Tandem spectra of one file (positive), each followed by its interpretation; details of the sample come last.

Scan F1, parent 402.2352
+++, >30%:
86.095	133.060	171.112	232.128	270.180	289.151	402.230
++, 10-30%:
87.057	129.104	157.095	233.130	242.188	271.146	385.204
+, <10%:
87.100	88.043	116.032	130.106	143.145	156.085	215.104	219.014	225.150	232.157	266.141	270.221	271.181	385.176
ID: C17H32N5O6+; most likely C17H31N5O6 as [M+H]+. No structure assigned. Class: Polypeptides. Elutes at 1.1 min.
Peaks: 402.230 precursor; 385.204 C17H29N4O6+ (NH3 lost); 289.151 C11H21N4O5+; 271.146 C16H19N2O2+; 270.180 C13H24N3O3+; 232.128 C9H18N3O4+; 171.112 C8H15N2O2+; 133.060 C4H9N2O3+; 87.057 C3H7N2O+; 86.095 C5H12N+
Structure candidates for C17H31N5O6 [M+H]+, most likely first: CCC(C)C(N)C(=O)NCC(=O)NC(C(=O)NC(CC(N)=O)C(=O)O)C(C)C (in silico) (0.07); CC(C)CC(N)C(=O)NCC(=O)NC(C(=O)NC(CC(N)=O)C(=O)O)C(C)C (in silico) (0.05); something else (0.88)

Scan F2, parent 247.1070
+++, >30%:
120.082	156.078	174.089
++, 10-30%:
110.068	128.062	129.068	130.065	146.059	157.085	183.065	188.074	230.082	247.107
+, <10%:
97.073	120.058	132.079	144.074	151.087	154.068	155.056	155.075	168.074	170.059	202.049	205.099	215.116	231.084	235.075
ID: C13H15N2O3+; most likely C13H14N2O3 as [M+H]+. No structure assigned. Elutes at 1.4 min.
Peaks: 247.107 precursor; 230.082 C13H12NO3+ (NH3 lost); 202.049 C11H8NO3+ (C2H7N lost); 170.059 C11H8NO+ (C2H7NO2 lost); 151.087 C8H11N2O+ (C5H4O2 lost); 146.059 C9H8NO+; 132.079 C9H10N+; 130.065 C9H8N+; 129.068 C10H9+; 120.082 C8H10N+
Structure candidates for C13H14N2O3 [M+H]+, most likely first: O=C(O)C1Cc2c([nH]c3ccccc23)C(CO)N1 (0.50); O=C(O)C1Cc2c([nH]c3ccccc23)CN1CO (0.04); N-Acetyltryptophan, CC(=O)NC(Cc1c[nH]c2ccccc12)C(=O)O (0.03); something else (0.43)

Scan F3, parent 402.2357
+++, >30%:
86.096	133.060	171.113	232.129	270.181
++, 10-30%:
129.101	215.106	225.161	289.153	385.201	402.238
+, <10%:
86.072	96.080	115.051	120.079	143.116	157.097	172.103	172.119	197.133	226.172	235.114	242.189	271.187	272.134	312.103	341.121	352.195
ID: C17H32N5O6+; most likely C17H31N5O6 as [M+H]+. No structure assigned. Elutes at 1.1 min.
Peaks: 402.238 precursor; 289.153 C16H21N2O3+; 272.134 C10H18N5O4+; 270.181 C13H24N3O3+; 232.129 C9H18N3O4+; 225.161 C12H21N2O2+; 215.106 C14H15O2+; 172.119 C6H14N5O+; 171.113 C8H15N2O2+; 157.097 C7H13N2O2+; 133.060 C4H9N2O3+; 120.079 C8H10N+; 86.096 C5H12N+
Structure candidates for C17H31N5O6 [M+H]+, most likely first: CCC(C)C(N)C(=O)NCC(=O)NC(C(=O)NC(CC(N)=O)C(=O)O)C(C)C (in silico) (0.07); CC(C)CC(N)C(=O)NCC(=O)NC(C(=O)NC(CC(N)=O)C(=O)O)C(C)C (in silico) (0.05); something else (0.88)

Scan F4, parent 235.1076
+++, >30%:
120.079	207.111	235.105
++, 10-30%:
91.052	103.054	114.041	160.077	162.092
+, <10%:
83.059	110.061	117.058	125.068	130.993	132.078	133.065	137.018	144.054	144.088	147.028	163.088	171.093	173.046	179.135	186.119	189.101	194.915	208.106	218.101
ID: C12H15N2O3+; most likely C12H14N2O3 as [M+H]+. No structure assigned. Elutes at 1.4 min.
Peaks: 235.105 precursor; 207.111 C11H15N2O2+ (CO lost); 189.101 C11H13N2O+ (CH2O2 lost); 171.093 C11H11N2+ (CH2O2 + H2O lost); 163.088 C9H11N2O+ (C3H4O2 lost); 162.092 C10H12NO+ (C2H3NO2 lost); 133.065 C9H9O+; 120.079 C8H10N+; 110.061 C6H8NO+; 103.054 C8H7+; 83.059 C4H7N2+
Structure candidates for C12H14N2O3 [M+H]+, most likely first: CYCLO(-PHE-SER), O=C1NC(Cc2ccccc2)C(=O)NC1CO (0.13); something else (0.87)

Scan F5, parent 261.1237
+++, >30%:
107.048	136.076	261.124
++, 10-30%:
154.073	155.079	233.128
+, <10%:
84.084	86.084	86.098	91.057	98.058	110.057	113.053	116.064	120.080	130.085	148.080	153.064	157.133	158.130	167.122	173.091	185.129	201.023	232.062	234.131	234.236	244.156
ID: Ion formula C14H17N2O3+; adduct and structure open. May be an in-source fragment. Elutes at 1.4 min.
Peaks: 261.124 precursor; 233.128 C13H17N2O2+ (CO lost); 173.091 C7H13N2O3+ (C7H4 lost); 153.064 C7H9N2O2+; 136.076 C8H10NO+; 130.085 C6H12NO2+; 120.080 C8H10N+; 107.048 C7H7O+

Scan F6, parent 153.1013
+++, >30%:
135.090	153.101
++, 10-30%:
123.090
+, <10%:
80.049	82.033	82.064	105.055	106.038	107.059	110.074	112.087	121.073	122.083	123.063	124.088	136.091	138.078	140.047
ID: C8H13N2O+; most likely C8H12N2O as [M+H]+. No structure assigned. Elutes at 1.1 min.
Peaks: 153.101 precursor; 135.090 C8H11N2+ (H2O lost); 123.090 C7H11N2+ (CH2O lost); 107.059 C6H7N2+ (C2H6O lost); 82.064 C5H8N+ (C3H5NO lost); 80.049 C5H6N+ (C3H7NO lost)
Structure candidates for C8H12N2O [M+H]+, most likely first: 2-(3,6-dimethylpyrazin-2-yl)ethanol, Cc1cnc(C)c(CCO)n1 (0.30); 2-(5,6-dimethylpyrazin-2-yl)ethanol, Cc1ncc(CCO)nc1C (0.07); Cc1cnc(CCO)c(C)n1 (in silico) (0.06); something else (0.57)

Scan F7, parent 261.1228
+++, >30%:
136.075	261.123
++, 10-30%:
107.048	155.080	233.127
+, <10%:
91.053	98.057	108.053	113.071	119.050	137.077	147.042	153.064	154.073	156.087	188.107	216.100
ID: Putatively cyclo(tyrosyl-prolyl) (C14H16N2O3, [M+H]+): O=C1C(Cc2ccc(O)cc2)N=C(O)C2CCCN12. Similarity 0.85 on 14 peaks. Elutes at 1.4 min.
Peaks: 261.123 precursor; 233.127 C13H17N2O2+ (CO lost); 188.107 C12H14NO+ (C2H3NO2 lost); 155.080 C7H11N2O2+; 153.064 C7H9N2O2+; 136.075 C8H10NO+ tyrosine immonium; 119.050 C8H7O+; 113.071 C5H9N2O+; 107.048 C7H7O+ hydroxybenzyl; 91.053 C7H7+ benzyl/tropylium

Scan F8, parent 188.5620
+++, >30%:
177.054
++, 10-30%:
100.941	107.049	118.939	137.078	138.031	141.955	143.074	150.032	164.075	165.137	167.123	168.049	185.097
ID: No confident match or formula. Elutes at 1.5 min.

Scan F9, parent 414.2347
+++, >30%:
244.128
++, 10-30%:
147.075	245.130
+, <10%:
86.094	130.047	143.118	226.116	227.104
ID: C18H32N5O6+; most likely C18H31N5O6 as [M+H]+. No structure assigned. Elutes at 1.2 min.
Peaks: 244.128 C10H18N3O4+; 147.075 C5H11N2O3+; 143.118 C7H15N2O+
Structure candidates for C18H31N5O6 [M+H]+, most likely first: CCC(C)C(NC(=O)CN)C(=O)N1CCCC1C(=O)NC(CCC(N)=O)C(=O)O (in silico) (0.11); CC(C)CC(NC(=O)CN)C(=O)N1CCCC1C(=O)NC(CCC(N)=O)C(=O)O (in silico) (0.05); something else (0.84)

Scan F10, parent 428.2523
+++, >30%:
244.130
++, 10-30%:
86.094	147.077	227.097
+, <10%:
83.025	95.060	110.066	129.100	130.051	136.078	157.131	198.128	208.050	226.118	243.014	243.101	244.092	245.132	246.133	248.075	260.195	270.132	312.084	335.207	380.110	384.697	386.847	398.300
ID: C19H34N5O6+; most likely C19H33N5O6 as [M+H]+. No structure assigned. Elutes at 1.1 min.
Peaks: 244.092 C9H14N3O5+; 227.097 C5H15N4O6+; 147.077 C5H11N2O3+; 130.051 C5H8NO3+
Structure candidates for C19H33N5O6 [M+H]+, most likely first: CCC(C)C(NC(=O)C(C)N)C(=O)N1CCCC1C(=O)NC(CCC(N)=O)C(=O)O (in silico) (0.14); CC(C)CC(NC(=O)C(C)N)C(=O)N1CCCC1C(=O)NC(CCC(N)=O)C(=O)O (in silico) (0.09); something else (0.77)

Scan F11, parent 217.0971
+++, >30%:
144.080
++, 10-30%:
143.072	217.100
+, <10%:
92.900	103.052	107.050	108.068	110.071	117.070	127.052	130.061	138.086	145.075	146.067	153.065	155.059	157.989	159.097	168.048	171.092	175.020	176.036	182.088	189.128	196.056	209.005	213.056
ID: C12H13N2O2+; most likely C12H12N2O2 as [M+H]+. No structure assigned. Class: Indoles and derivatives. Elutes at 1.6 min.
Peaks: 144.080 C10H10N+ (C2H3NO2 lost)

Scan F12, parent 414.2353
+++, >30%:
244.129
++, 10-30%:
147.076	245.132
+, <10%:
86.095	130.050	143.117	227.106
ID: C18H32N5O6+; most likely C18H31N5O6 as [M+H]+. No structure assigned. Elutes at 1.2 min.
Peaks: 244.129 C10H18N3O4+; 147.076 C5H11N2O3+; 143.117 C7H15N2O+
Structure candidates for C18H31N5O6 [M+H]+, most likely first: CCC(C)C(NC(=O)CN)C(=O)N1CCCC1C(=O)NC(CCC(N)=O)C(=O)O (in silico) (0.11); CC(C)CC(NC(=O)CN)C(=O)N1CCCC1C(=O)NC(CCC(N)=O)C(=O)O (in silico) (0.05); something else (0.84)

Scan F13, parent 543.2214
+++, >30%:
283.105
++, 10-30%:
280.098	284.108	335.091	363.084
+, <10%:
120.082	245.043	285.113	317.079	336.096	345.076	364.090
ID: Ion formula C28H32N4NaO6+; adduct and structure open. Elutes at 1.6 min.
Peaks: 280.098 C17H14NO3+

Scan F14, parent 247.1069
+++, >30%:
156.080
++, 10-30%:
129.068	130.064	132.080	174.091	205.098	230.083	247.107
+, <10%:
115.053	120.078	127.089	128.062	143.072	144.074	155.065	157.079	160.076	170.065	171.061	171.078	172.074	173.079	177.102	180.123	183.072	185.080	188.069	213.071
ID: C13H15N2O3+; most likely C13H14N2O3 as [M+H]+. No structure assigned. Elutes at 1.4 min.
Peaks: 247.107 precursor; 205.098 C11H13N2O2+ (C2H2O lost); 188.069 C11H10NO2+ (C2H5NO lost); 177.102 C10H13N2O+ (C3H2O2 lost); 174.091 C11H12NO+ (C2H3NO2 lost); 172.074 C11H10NO+ (C2H5NO2 lost); 171.078 C12H11O+ (CH4N2O2 lost); 160.076 C10H10NO+ (C3H5NO2 lost); 156.080 C11H10N+ (C2H5NO3 lost); 132.080 C9H10N+; 130.064 C9H8N+; 129.068 C10H9+; 115.053 C9H7+
Structure candidates for C13H14N2O3 [M+H]+, most likely first: O=C(O)C1Cc2c([nH]c3ccccc23)C(CO)N1 (0.50); O=C(O)C1Cc2c([nH]c3ccccc23)CN1CO (0.04); N-Acetyltryptophan, CC(=O)NC(Cc1c[nH]c2ccccc12)C(=O)O (0.03); something else (0.43)

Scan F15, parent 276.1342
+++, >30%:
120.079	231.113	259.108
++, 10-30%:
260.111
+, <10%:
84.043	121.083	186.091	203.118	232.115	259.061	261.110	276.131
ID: Ion formula probably C14H18N3O3+. Elutes at 1.2 min.
Peaks: 276.131 precursor; 259.108 C14H15N2O3+ (NH3 lost); 231.113 C13H15N2O2+ (CH3NO lost); 186.091 C12H12NO+ (C2H6N2O2 lost); 120.079 C8H10N+; 84.043 C4H6NO+
Structure candidates for C14H17N3O3 [M+H]+, most likely first: Cyclo(S-Phe-S-Gln), NC(=O)CCC1NC(=O)C(Cc2ccccc2)NC1=O (0.45); something else (0.55)

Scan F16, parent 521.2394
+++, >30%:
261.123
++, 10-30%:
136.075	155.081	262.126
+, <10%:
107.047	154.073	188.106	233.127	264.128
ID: Ion formula C28H33N4O6+; adduct and structure open. Elutes at 1.4 min.
Peaks: 261.123 C14H17N2O3+; 155.081 C7H11N2O2+; 136.075 C8H10NO+

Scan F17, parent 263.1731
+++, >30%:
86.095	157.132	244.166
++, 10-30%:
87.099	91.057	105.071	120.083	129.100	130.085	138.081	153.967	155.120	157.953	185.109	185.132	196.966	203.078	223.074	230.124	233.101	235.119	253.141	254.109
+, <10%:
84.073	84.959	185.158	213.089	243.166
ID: Not annotated. Elutes at 1.3 min.

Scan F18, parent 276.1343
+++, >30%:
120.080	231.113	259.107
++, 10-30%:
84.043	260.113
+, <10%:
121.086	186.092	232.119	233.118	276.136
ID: Ion formula C14H18N3O3+; adduct and structure open. Elutes at 1.3 min.
Peaks: 276.136 precursor; 259.107 C14H15N2O3+ (NH3 lost); 231.113 C13H15N2O2+ (CH3NO lost); 186.092 C12H12NO+ (C2H6N2O2 lost); 120.080 C8H10N+; 84.043 C4H6NO+
Structure candidates for C14H17N3O3 [M+H]+, most likely first: Cyclo(S-Phe-S-Gln), NC(=O)CCC1NC(=O)C(Cc2ccccc2)NC1=O (0.30); something else (0.70)

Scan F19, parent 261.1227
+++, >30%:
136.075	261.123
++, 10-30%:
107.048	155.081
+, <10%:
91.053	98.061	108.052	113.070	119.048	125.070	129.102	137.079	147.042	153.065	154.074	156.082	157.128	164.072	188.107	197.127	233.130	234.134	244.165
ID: C14H16N2O3, [M+H]+: cyclo(tyrosyl-prolyl) or an isomer (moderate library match). O=C1C(Cc2ccc(O)cc2)N=C(O)C2CCCN12. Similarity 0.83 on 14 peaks. Elutes at 1.4 min.
Peaks: 261.123 precursor; 233.130 C13H17N2O2+ (CO lost); 188.107 C12H14NO+ (C2H3NO2 lost); 155.081 C7H11N2O2+; 153.065 C7H9N2O2+; 147.042 C9H7O2+; 136.075 C8H10NO+; 125.070 C6H9N2O+; 119.048 C8H7O+; 113.070 C5H9N2O+; 107.048 C7H7O+; 98.061 C5H8NO+; 91.053 C7H7+

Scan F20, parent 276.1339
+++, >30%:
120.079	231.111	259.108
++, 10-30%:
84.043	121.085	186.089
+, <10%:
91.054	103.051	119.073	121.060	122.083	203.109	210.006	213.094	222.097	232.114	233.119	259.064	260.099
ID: Ion formula C14H18N3O3+; adduct and structure open. Class: Carboxylic acids and derivatives. Elutes at 1.2 min.
Peaks: 259.108 C14H15N2O3+ (NH3 lost); 231.111 C13H15N2O2+ (CH3NO lost); 186.089 C12H12NO+ (C2H6N2O2 lost); 120.079 C8H10N+; 103.051 C3H7N2O2+; 84.043 C4H6NO+
Structure candidates for C14H17N3O3 [M+H]+, most likely first: Cyclo(S-Phe-S-Gln), NC(=O)CCC1NC(=O)C(Cc2ccccc2)NC1=O (0.30); something else (0.70)

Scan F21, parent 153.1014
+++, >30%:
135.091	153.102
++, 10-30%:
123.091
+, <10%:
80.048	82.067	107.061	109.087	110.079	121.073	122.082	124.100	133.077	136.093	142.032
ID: C8H13N2O+; most likely C8H12N2O as [M+H]+. No structure assigned. Elutes at 1.2 min.
Peaks: 153.102 precursor; 135.091 C8H11N2+ (H2O lost); 123.091 C7H11N2+ (CH2O lost); 107.061 C6H7N2+ (C2H6O lost)
Structure candidates for C8H12N2O [M+H]+, most likely first: 2-(3,6-dimethylpyrazin-2-yl)ethanol, Cc1cnc(C)c(CCO)n1 (0.30); 2-(5,6-dimethylpyrazin-2-yl)ethanol, Cc1ncc(CCO)nc1C (0.07); Cc1cnc(CCO)c(C)n1 (in silico) (0.06); something else (0.57)

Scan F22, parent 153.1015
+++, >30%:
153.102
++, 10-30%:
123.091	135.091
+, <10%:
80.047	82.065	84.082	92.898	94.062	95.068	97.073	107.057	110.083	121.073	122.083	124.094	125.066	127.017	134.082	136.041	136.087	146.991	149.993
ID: C8H13N2O+; most likely C8H12N2O as [M+H]+. No structure assigned. Elutes at 1.2 min.
Peaks: 153.102 precursor; 135.091 C8H11N2+ (H2O lost); 123.091 C7H11N2+ (CH2O lost); 82.065 C5H8N+ (C3H5NO lost)
Structure candidates for C8H12N2O [M+H]+, most likely first: 2-(3,6-dimethylpyrazin-2-yl)ethanol, Cc1cnc(C)c(CCO)n1 (0.30); 2-(5,6-dimethylpyrazin-2-yl)ethanol, Cc1ncc(CCO)nc1C (0.07); Cc1cnc(CCO)c(C)n1 (in silico) (0.06); something else (0.57)

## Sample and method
Source: Escherichia coli
Mass spectrometer: maXis 4G
Extract: solid-phase extraction, methanol eluate
Medium: tryptic soy broth
Material: culture supernatant
Project: AMG Bloom Attack
